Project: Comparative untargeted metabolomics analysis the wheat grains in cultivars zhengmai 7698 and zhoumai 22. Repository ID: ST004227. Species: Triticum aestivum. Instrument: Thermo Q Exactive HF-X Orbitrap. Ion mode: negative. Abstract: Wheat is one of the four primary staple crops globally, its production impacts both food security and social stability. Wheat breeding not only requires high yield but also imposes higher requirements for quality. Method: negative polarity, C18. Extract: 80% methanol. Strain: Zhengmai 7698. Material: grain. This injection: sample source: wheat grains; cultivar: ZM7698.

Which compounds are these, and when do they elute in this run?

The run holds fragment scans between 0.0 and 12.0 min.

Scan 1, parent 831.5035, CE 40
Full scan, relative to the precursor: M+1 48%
78.9579, 100 O3P- / 255.2330, 95 / 277.2174, 57 / 300.9949, 50 C7H10O11P- / 241.0123, 49 / 152.9966, 28 / 96.9694, 23 H2O4P- / 710.1555, 18 / 223.0035, 8 / 153.0414, 7
Interpretation: C43H76O13P-; most likely C43H77O13P as [M-H]-. No structure assigned. Class: Glycerophospholipids. Confidence 0.93. It comes off at 10.9 min.

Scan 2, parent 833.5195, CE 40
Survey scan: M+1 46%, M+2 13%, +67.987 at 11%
78.9578, 100 O3P- / 255.2328, 100 / 279.2326, 85 / 241.0122, 47 / 152.9948, 37 C3H6O5P- / 300.9742, 30 C10H6O9P- / 96.9695, 24 H2O4P- / 301.0165, 12 C4H14O13P- / 223.0024, 11 / 710.0665, 9
Interpretation: C43H78O13P-; most likely C43H79O13P as [M-H]-. No structure assigned. Class: Glycerophospholipids. Confidence 0.97. It comes off at 10.8 min.

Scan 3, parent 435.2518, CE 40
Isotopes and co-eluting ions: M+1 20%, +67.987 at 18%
152.9950, 100 C3H6O5P- / 78.9579, 49 O3P- / 435.2574, 33 / 300.9812, 8 / 96.9695, 6 H2O4P- / 367.3275, 4
Interpretation: Ion formula C21H40O7P-; adduct and structure open. Class: Glycerophospholipids. Confidence 1.00. It comes off at 10.1 min.

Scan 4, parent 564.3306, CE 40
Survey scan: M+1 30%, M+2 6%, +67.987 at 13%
504.3095, 100 / 279.2327, 75 / 78.9579, 11 O3P- / 300.9978, 8 / 224.0717, 6 / 56.0337, 5 / 168.0437, 4 / 279.2007, 3
Interpretation: Fragments are those of a lysophosphatidylcholine. Mass fits LPC 18:2, C26H50NO7P, as [M+HCOO]-. It comes off at 9.3 min.

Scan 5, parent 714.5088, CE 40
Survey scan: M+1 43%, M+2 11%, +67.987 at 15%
279.2329, 100 / 255.2329, 94 / 714.5086, 34 precursor / 78.9580, 13 O3P- / 152.9967, 7 / 300.9984, 6 / 140.0122, 5 / 458.2759, 3
Interpretation: PE 16:0_18:2, C39H74NO8P, [M-H]-; phosphatidylethanolamine by its class-specific fragments. It comes off at 9.4 min.

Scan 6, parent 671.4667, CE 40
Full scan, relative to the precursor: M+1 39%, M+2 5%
255.2329, 100 / 300.9811, 72 / 78.9578, 59 O3P- / 152.9951, 58 C3H6O5P- / 391.2239, 52 C19H36O6P- / 279.2329, 43 / 409.2383, 16 / 415.2288, 11 / 494.5911, 8 / 465.0802, 8
Interpretation: Level 3: PA 16:0_18:2 | C37H69O8P | [M-H]-. Double-bond positions are not determined. It comes off at 11.2 min.

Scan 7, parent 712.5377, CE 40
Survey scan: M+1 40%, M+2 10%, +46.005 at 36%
59.0126, 100 C2H3O2- / 89.0233, 51 C3H5O3- / 71.0127, 38 C3H3O2- / 532.4730, 35 / 712.5395, 34 precursor / 119.0338, 27 C4H7O4- / 101.0233, 26 C4H5O3- / 218.0172, 20 / 550.4844, 17 / 113.0235, 15 C5H5O3-
Interpretation: C40H74NO9-; most likely C40H75NO9 as [M-H]-. No structure assigned. Confidence 0.91. It comes off at 11.2 min.

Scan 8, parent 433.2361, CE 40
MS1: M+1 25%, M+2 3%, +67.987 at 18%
152.9950, 100 C3H6O5P- / 78.9579, 46 O3P- / 433.2356, 32 precursor / 96.9683, 4
Interpretation: Ion formula C21H38O7P-; adduct and structure open. Class: Glycerophospholipids. Confidence 1.00. It comes off at 9.4 min.

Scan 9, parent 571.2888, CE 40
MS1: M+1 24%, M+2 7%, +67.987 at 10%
571.2894, 100 precursor / 152.9950, 58 C3H6O5P- / 255.2331, 46 / 78.9578, 23 O3P- / 241.0118, 15 / 315.0488, 8 / 223.0013, 6 / 96.9685, 5 H2O4P- / 301.0107, 4 / 300.9714, 3
Interpretation: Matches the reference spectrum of LPI 16:0: C25H49O12P, ion [M-H]-. Class: lysophosphatidylinositol. It comes off at 9.4 min.
